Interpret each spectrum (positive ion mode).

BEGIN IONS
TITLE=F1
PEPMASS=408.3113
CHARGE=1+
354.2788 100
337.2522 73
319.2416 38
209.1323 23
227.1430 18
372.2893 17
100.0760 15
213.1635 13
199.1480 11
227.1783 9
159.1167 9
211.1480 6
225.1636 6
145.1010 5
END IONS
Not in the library, but it fragments like glycocholic acid (CC(CCC(=O)NCC(=O)O)C1CCC2C3C(O)CC4CC(O)CCC4(C)C3CC(O)C12C) offset by -58.0055 = -C2H2O2. Ion C24H42NO4+, neutral C24H41NO4. The link is tentative. Elutes at 327 s.
Fragment ions: 372.2893 C24H38NO2+ (loss of 2 H2O); 354.2788 C24H36NO+ (loss of 3 H2O); 337.2522 C24H33O+ (loss of H9NO3); 319.2416 C24H31+ (loss of H11NO4); 213.1635 C16H21+; 211.1480 C16H19+; 209.1323 C16H17+; 199.1480 C15H19+; 159.1167 C12H15+; 145.1010 C11H13+; 100.0760 C5H10NO+

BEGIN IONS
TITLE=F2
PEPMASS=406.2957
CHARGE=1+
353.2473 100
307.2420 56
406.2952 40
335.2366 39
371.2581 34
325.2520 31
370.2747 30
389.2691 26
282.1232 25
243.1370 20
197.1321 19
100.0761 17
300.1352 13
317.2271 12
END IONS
Ion formula C24H40NO4+; adduct and structure open. Likely class: Steroids and steroid derivatives. (p = 0.98). Elutes at 276 s.
Fragment ions: 406.2952 precursor; 389.2691 C24H37O4+ (loss of NH3); 371.2581 C24H35O3+ (loss of H2O + NH3); 370.2747 C24H36NO2+ (loss of 2 H2O); 353.2473 C24H33O2+ (loss of 2 H2O + NH3); 335.2366 C24H31O+ (loss of H9NO3); 325.2520 C23H33O+ (loss of CH7NO3); 317.2271 C24H29+ (loss of H11NO4); 307.2420 C23H31+ (loss of CH9NO4); 197.1321 C15H17+; 100.0761 C5H10NO+

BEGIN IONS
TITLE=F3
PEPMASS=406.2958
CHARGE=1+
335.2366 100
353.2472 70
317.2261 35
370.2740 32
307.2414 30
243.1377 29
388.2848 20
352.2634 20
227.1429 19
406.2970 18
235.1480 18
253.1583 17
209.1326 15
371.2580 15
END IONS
Ion formula C24H40NO4+; adduct and structure open. (p = 0.99). Elutes at 304 s.
Fragment ions: 406.2970 precursor; 388.2848 C24H38NO3+ (loss of H2O); 371.2580 C24H35O3+ (loss of H2O + NH3); 370.2740 C24H36NO2+ (loss of 2 H2O); 353.2472 C24H33O2+ (loss of 2 H2O + NH3); 352.2634 C24H34NO+ (loss of 3 H2O); 335.2366 C24H31O+ (loss of H9NO3); 317.2261 C24H29+ (loss of H11NO4); 307.2414 C23H31+ (loss of CH9NO4); 209.1326 C16H17+

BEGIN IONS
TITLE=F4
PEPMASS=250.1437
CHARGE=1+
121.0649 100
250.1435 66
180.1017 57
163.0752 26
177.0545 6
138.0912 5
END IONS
Ion formula C14H20NO3+; adduct and structure open. (p = 0.99). Elutes at 293 s.
Fragment ions: 250.1435 precursor; 180.1017 C10H14NO2+ (loss of C4H6O); 177.0545 C10H9O3+ (loss of C4H11N); 163.0752 C10H11O2+ (loss of C4H9NO); 138.0912 C8H12NO+; 121.0649 C8H9O+

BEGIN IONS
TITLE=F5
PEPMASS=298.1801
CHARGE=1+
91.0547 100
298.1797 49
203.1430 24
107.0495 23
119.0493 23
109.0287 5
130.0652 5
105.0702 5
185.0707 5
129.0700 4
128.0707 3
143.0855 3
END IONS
Ion formula C19H24NO2+; adduct and structure open. (p = 0.98). Elutes at 296 s.
Fragment ions: 298.1797 precursor; 203.1430 C14H19O+ (loss of C5H5NO); 130.0652 C9H8N+; 129.0700 C10H9+; 119.0493 C8H7O+; 109.0287 C6H5O2+; 107.0495 C7H7O+; 105.0702 C8H9+; 91.0547 C7H7+

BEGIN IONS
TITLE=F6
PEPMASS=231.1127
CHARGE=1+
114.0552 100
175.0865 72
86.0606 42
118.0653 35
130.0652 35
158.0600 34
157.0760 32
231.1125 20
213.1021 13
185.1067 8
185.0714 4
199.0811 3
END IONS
Ion formula C13H15N2O2+; adduct and structure open. Likely class: Indoles and derivatives. (p = 1.00). Elutes at 262 s.
Fragment ions: 231.1125 precursor; 213.1021 C13H13N2O+ (loss of H2O); 185.1067 C12H13N2+ (loss of CH2O2); 175.0865 C10H11N2O+ (loss of C3H4O); 158.0600 C10H8NO+ (loss of C3H7NO); 157.0760 C10H9N2+ (loss of C3H6O2); 130.0652 C9H8N+; 118.0653 C8H8N+; 114.0552 C5H8NO2+; 86.0606 C4H8NO+

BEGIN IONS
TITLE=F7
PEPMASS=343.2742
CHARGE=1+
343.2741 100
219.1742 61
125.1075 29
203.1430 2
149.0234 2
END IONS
Ion formula C22H35N2O+; adduct and structure open. (p = 0.99). Elutes at 316 s.
Fragment ions: 343.2741 precursor; 219.1742 C15H23O+; 125.1075 C7H13N2+

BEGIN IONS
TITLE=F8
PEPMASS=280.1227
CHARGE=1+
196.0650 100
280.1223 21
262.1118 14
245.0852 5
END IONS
Likely formula C12H17N5OS ([M+H]+, ion C12H18N5OS+). (p = 0.97). Elutes at 271 s.
Fragment ions: 280.1223 precursor; 262.1118 C12H16N5S+ (loss of H2O); 245.0852 C12H13N4S+ (loss of H2O + NH3); 196.0650 C7H10N5S+ (loss of C5H8O)
Chance of each structure for C12H17N5OS [M+H]+: 0.19 CSc1nc(NCC=C(C)CO)c2c(ncn2C)n1; 0.06 CSc1nc(NCC=C(C)CO)c2ncn(C)c2n1 (in silico); 0.04 CSc1nc(N(C)CC=C(C)CO)c2[nH]cnc2n1 (in silico); 0.71 none of these

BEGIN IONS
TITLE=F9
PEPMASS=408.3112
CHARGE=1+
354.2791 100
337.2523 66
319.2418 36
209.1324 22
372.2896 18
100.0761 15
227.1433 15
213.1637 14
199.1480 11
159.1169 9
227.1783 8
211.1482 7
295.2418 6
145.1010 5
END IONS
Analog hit: glycocholic acid | CC(CCC(=O)NCC(=O)O)C1CCC2C3C(O)CC4CC(O)CCC4(C)C3CC(O)C12C | [M+H]+ | delta -58.0055 | -C2H2O2. Formula C24H41NO4, [M+H]+. Treat the relationship as a lead only. Elutes at 333 s.
Fragment ions: 372.2896 C24H38NO2+ (loss of 2 H2O); 354.2791 C24H36NO+ (loss of 3 H2O); 337.2523 C24H33O+ (loss of H9NO3); 319.2418 C24H31+ (loss of H11NO4); 295.2418 C22H31+; 213.1637 C16H21+; 211.1482 C16H19+; 209.1324 C16H17+; 199.1480 C15H19+; 159.1169 C12H15+; 145.1010 C11H13+; 100.0761 C5H10NO+

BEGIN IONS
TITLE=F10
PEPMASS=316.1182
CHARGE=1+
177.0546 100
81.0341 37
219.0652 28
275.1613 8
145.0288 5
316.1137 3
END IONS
Ion formula C17H18NO5+; adduct and structure open. (p = 0.99). Elutes at 327 s.
Fragment ions: 219.0652 C12H11O4+ (loss of C5H7NO); 177.0546 C10H9O3+; 145.0288 C9H5O2+; 81.0341 C5H5O+

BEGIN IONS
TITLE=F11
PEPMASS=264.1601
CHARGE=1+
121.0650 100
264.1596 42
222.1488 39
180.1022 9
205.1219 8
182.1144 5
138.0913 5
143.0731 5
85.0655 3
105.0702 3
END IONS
Likely formula C15H21NO3 ([M+H]+, ion C15H22NO3+). (p = 0.92). Elutes at 347 s.
Fragment ions: 264.1596 precursor; 222.1488 C13H20NO2+ (loss of C2H2O); 205.1219 C13H17O2+ (loss of C2H5NO); 180.1022 C10H14NO2+ (loss of C5H8O); 138.0913 C8H12NO+; 121.0650 C8H9O+

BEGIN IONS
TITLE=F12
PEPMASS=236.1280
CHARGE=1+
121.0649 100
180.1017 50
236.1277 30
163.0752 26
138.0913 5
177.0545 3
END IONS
Likely formula C13H17NO3 ([M+H]+, ion C13H18NO3+). (p = 0.91). Elutes at 266 s.
Fragment ions: 236.1277 precursor; 180.1017 C10H14NO2+ (loss of C3H4O); 163.0752 C10H11O2+ (loss of C3H7NO); 138.0913 C8H12NO+ (loss of C5H6O2); 121.0649 C8H9O+
Chance of each structure for C13H17NO3 [M+H]+: 0.12 CCC(=O)NCCc1ccc(OC(C)=O)cc1 (in silico); 0.88 none of these

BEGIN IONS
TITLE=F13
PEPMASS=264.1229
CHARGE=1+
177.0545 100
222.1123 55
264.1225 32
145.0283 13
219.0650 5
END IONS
Ion formula C14H18NO4+; adduct and structure open. Likely class: Cinnamic acids and derivatives. (p = 0.99). Elutes at 293 s.
Fragment ions: 264.1225 precursor; 222.1123 C12H16NO3+ (loss of C2H2O); 219.0650 C12H11O4+ (loss of C2H7N); 177.0545 C10H9O3+ (loss of C4H9NO); 145.0283 C9H5O2+

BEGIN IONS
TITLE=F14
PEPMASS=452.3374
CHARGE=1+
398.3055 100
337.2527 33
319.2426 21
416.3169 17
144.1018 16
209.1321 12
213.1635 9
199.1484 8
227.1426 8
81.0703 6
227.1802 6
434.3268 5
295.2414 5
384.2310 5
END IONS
Likely formula C26H45NO5 ([M+H]+, ion C26H46NO5+). Likely class: Steroids and steroid derivatives. (p = 0.96). Elutes at 319 s.
Fragment ions: 434.3268 C26H44NO4+ (loss of H2O); 416.3169 C26H42NO3+ (loss of 2 H2O); 398.3055 C26H40NO2+ (loss of 3 H2O); 337.2527 C24H33O+; 319.2426 C24H31+; 227.1802 C17H23+; 227.1426 C16H19O+; 213.1635 C16H21+; 209.1321 C16H17+; 199.1484 C15H19+; 144.1018 C7H14NO2+; 81.0703 C6H9+

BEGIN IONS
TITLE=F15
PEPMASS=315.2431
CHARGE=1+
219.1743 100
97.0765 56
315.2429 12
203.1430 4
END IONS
Best ion formula, uncertain: C20H31N2O+. (p = 0.82). Elutes at 303 s.
Fragment ions: 315.2429 precursor; 219.1743 C15H23O+ (loss of C5H8N2); 97.0765 C5H9N2+

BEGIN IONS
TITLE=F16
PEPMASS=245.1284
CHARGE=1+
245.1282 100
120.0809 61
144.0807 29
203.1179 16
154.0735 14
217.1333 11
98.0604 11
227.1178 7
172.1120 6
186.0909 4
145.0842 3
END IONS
Ion formula C14H17N2O2+; adduct and structure open. (p = 1.00). Elutes at 264 s.
Fragment ions: 245.1282 precursor; 227.1178 C14H15N2O+ (loss of H2O); 217.1333 C13H17N2O+ (loss of CO); 203.1179 C12H15N2O+ (loss of C2H2O); 186.0909 C12H12NO+ (loss of C2H5NO); 172.1120 C12H14N+ (loss of C2H3NO2); 154.0735 C7H10N2O2+•; 144.0807 C10H10N+; 120.0809 C8H10N+; 98.0604 C5H8NO+

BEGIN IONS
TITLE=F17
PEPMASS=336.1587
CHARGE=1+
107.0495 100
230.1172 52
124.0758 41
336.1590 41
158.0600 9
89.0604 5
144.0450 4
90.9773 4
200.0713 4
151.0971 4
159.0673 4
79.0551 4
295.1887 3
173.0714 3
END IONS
Likely formula C21H21NO3 ([M+H]+, ion C21H22NO3+). (p = 0.97). Elutes at 257 s.
Fragment ions: 336.1590 precursor; 230.1172 C14H16NO2+; 200.0713 C12H10NO2+; 158.0600 C10H8NO+; 144.0450 C9H6NO+; 124.0758 C7H10NO+; 107.0495 C7H7O+
Chance of each structure for C21H21NO3 [M+H]+: 0.47 2-[[bis[(2-hydroxyphenyl)methyl]amino]methyl]phenol, Oc1ccccc1CN(Cc1ccccc1O)Cc1ccccc1O; 0.53 none of these

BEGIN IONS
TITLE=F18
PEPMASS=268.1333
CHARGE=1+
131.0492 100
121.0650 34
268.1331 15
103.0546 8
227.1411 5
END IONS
Ion formula C17H18NO2+; adduct and structure open. (p = 1.00). Elutes at 325 s.
Fragment ions: 268.1331 precursor; 131.0492 C9H7O+; 121.0650 C8H9O+; 103.0546 C8H7+

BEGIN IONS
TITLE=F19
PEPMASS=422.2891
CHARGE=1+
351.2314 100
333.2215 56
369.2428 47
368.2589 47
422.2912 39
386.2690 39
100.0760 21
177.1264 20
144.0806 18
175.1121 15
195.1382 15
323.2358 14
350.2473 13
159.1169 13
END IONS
Likely formula C24H39NO5 ([M+H]+, ion C24H40NO5+). (p = 0.86). Elutes at 260 s.
Fragment ions: 422.2912 precursor; 386.2690 C24H36NO3+ (loss of 2 H2O); 369.2428 C24H33O3+ (loss of 2 H2O + NH3); 368.2589 C24H34NO2+ (loss of 3 H2O); 351.2314 C24H31O2+ (loss of H9NO3); 350.2473 C24H32NO+ (loss of H8O4); 333.2215 C24H29O+ (loss of H11NO4); 323.2358 C23H31O+ (loss of CH9NO4); 195.1382 C12H19O2+; 177.1264 C12H17O+; 175.1121 C12H15O+; 159.1169 C12H15+; 144.0806 C10H10N+; 100.0760 C5H10NO+

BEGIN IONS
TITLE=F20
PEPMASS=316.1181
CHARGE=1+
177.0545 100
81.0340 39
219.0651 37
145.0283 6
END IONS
Ion formula C17H18NO5+; adduct and structure open. (p = 0.99). Elutes at 342 s.
Fragment ions: 219.0651 C12H11O4+ (loss of C5H7NO); 177.0545 C10H9O3+; 145.0283 C9H5O2+; 81.0340 C5H5O+

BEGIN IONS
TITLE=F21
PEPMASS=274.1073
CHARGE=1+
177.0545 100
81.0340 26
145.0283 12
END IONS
Ion formula C15H16NO4+; adduct and structure open. (p = 1.00). Elutes at 293 s.
Fragment ions: 177.0545 C10H9O3+ (loss of C5H7NO); 145.0283 C9H5O2+; 81.0340 C5H5O+

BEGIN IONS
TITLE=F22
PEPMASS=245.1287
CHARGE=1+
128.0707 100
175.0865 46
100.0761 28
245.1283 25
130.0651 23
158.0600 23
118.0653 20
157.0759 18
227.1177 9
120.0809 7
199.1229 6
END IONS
Ion formula C14H17N2O2+; adduct and structure open. (p = 1.00). Elutes at 281 s.
Fragment ions: 245.1283 precursor; 227.1177 C14H15N2O+ (loss of H2O); 199.1229 C13H15N2+ (loss of CH2O2); 175.0865 C10H11N2O+ (loss of C4H6O); 158.0600 C10H8NO+ (loss of C4H9NO); 157.0759 C10H9N2+ (loss of C4H8O2); 130.0651 C9H8N+; 128.0707 C6H10NO2+; 120.0809 C8H10N+; 118.0653 C8H8N+; 100.0761 C5H10NO+

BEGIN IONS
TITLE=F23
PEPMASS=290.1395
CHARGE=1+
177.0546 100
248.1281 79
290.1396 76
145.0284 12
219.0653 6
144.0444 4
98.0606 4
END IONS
Likely formula C16H19NO4 ([M+H]+, ion C16H20NO4+). (p = 0.96). Elutes at 325 s.
Fragment ions: 290.1396 precursor; 248.1281 C14H18NO3+ (loss of C2H2O); 219.0653 C12H11O4+ (loss of C4H9N); 177.0546 C10H9O3+; 145.0284 C9H5O2+; 144.0444 C9H6NO+
Chance of each structure for C16H19NO4 [M+H]+: 0.21 COc1cc(C=CC(=O)N2CCCC2)ccc1OC(C)=O (in silico); 0.79 none of these

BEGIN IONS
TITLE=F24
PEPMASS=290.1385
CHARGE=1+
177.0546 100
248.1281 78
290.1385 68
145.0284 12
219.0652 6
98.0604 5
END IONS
Likely formula C16H19NO4 ([M+H]+, ion C16H20NO4+). Likely class: Cinnamic acids and derivatives. (p = 0.96). Elutes at 319 s.
Fragment ions: 290.1385 precursor; 248.1281 C14H18NO3+ (loss of C2H2O); 219.0652 C12H11O4+ (loss of C4H9N); 177.0546 C10H9O3+; 145.0284 C9H5O2+; 98.0604 C5H8NO+
Chance of each structure for C16H19NO4 [M+H]+: 0.21 COc1cc(C=CC(=O)N2CCCC2)ccc1OC(C)=O (in silico); 0.79 none of these

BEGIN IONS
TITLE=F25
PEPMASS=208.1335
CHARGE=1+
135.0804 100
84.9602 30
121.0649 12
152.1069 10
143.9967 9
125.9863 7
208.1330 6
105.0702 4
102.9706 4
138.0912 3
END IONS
Ion formula C12H18NO2+; adduct and structure open. (p = 0.99). Elutes at 279 s.
Fragment ions: 208.1330 precursor; 152.1069 C9H14NO+ (loss of C3H4O); 135.0804 C9H11O+ (loss of C3H7NO); 121.0649 C8H9O+ (loss of C4H9NO); 105.0702 C8H9+

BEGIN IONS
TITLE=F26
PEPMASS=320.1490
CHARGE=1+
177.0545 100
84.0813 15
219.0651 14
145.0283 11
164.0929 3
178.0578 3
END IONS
Best ion formula, uncertain: C17H22NO5+. (p = 0.72). Elutes at 292 s.
Fragment ions: 219.0651 C12H11O4+; 177.0545 C10H9O3+; 145.0283 C9H5O2+; 84.0813 C5H10N+

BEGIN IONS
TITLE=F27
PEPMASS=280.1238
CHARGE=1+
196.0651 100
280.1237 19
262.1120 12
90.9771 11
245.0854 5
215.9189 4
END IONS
Likely formula C12H17N5OS ([M+H]+, ion C12H18N5OS+). (p = 0.96). Elutes at 282 s.
Fragment ions: 280.1237 precursor; 262.1120 C12H16N5S+ (loss of H2O); 245.0854 C12H13N4S+ (loss of H2O + NH3); 196.0651 C7H10N5S+ (loss of C5H8O)
Chance of each structure for C12H17N5OS [M+H]+: 0.19 CSc1nc(NCC=C(C)CO)c2c(ncn2C)n1; 0.06 CSc1nc(NCC=C(C)CO)c2ncn(C)c2n1 (in silico); 0.04 CSc1nc(N(C)CC=C(C)CO)c2[nH]cnc2n1 (in silico); 0.71 none of these

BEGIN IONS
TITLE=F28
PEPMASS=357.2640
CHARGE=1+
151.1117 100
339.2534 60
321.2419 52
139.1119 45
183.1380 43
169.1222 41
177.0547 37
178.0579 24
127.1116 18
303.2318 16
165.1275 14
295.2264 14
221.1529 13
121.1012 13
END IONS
Ion formula C20H37O5+; adduct and structure open. (p = 0.98). Elutes at 328 s.
Fragment ions: 339.2534 C20H35O4+ (loss of H2O); 321.2419 C20H33O3+ (loss of 2 H2O); 303.2318 C20H31O2+ (loss of 3 H2O); 295.2264 C18H31O3+ (loss of C2H6O2); 183.1380 C11H19O2+; 169.1222 C10H17O2+; 165.1275 C11H17O+; 151.1117 C10H15O+; 139.1119 C9H15O+; 127.1116 C8H15O+; 121.1012 C9H13+

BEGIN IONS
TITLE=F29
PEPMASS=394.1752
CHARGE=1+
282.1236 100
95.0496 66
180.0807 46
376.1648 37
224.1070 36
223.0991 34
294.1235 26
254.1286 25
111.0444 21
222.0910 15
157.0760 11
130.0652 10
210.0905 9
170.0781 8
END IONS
Likely formula C22H23N3O4 ([M+H]+, ion C22H24N3O4+). (p = 0.90). Elutes at 276 s.
Fragment ions: 376.1648 C22H22N3O3+ (loss of H2O); 294.1235 C17H16N3O2+; 282.1236 C16H16N3O2+; 254.1286 C15H16N3O+; 224.1070 C15H14NO+; 223.0991 C15H13NO+•; 222.0910 C15H12NO+; 210.0905 C14H12NO+; 180.0807 C13H10N+; 157.0760 C10H9N2+; 130.0652 C9H8N+; 111.0444 C6H7O2+; 95.0496 C6H7O+

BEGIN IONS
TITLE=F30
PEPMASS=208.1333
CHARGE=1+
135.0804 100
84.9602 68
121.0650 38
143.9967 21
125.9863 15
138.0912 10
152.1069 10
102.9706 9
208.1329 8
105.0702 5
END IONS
Ion formula C12H18NO2+; adduct and structure open. (p = 0.99). Elutes at 273 s.
Fragment ions: 208.1329 precursor; 152.1069 C9H14NO+ (loss of C3H4O); 138.0912 C8H12NO+ (loss of C4H6O); 135.0804 C9H11O+ (loss of C3H7NO); 121.0650 C8H9O+ (loss of C4H9NO); 105.0702 C8H9+

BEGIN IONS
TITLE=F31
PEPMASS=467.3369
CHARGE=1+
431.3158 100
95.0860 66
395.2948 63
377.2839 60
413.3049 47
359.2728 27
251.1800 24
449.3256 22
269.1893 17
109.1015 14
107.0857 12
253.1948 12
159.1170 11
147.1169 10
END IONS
Ion formula C27H47O6+; adduct and structure open. (p = 1.00). Elutes at 303 s.
Fragment ions: 449.3256 C27H45O5+ (loss of H2O); 431.3158 C27H43O4+ (loss of 2 H2O); 413.3049 C27H41O3+ (loss of 3 H2O); 395.2948 C27H39O2+ (loss of H8O4); 377.2839 C27H37O+ (loss of H10O5); 253.1948 C19H25+; 251.1800 C19H23+; 159.1170 C12H15+; 147.1169 C11H15+; 109.1015 C8H13+; 107.0857 C8H11+; 95.0860 C7H11+

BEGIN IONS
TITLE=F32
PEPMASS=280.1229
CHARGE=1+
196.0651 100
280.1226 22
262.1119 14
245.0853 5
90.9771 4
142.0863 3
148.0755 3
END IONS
Likely formula C12H17N5OS ([M+H]+, ion C12H18N5OS+). (p = 0.94). Elutes at 276 s.
Fragment ions: 280.1226 precursor; 262.1119 C12H16N5S+ (loss of H2O); 245.0853 C12H13N4S+ (loss of H2O + NH3); 196.0651 C7H10N5S+ (loss of C5H8O)

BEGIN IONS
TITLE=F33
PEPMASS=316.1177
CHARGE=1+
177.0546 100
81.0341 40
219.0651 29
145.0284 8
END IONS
Ion formula C17H18NO5+; adduct and structure open. (p = 0.99). Elutes at 321 s.
Fragment ions: 219.0651 C12H11O4+ (loss of C5H7NO); 177.0546 C10H9O3+; 145.0284 C9H5O2+; 81.0341 C5H5O+

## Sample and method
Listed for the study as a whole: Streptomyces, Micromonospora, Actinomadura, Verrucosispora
Mass spectrometer: Q Exactive
Medium: medium A1
Extract: ethyl acetate
Time: 7 days
Method: Q Exactive, C18, positive mode
Material: bacterial culture crude extract
Strain: PTE-012
Title: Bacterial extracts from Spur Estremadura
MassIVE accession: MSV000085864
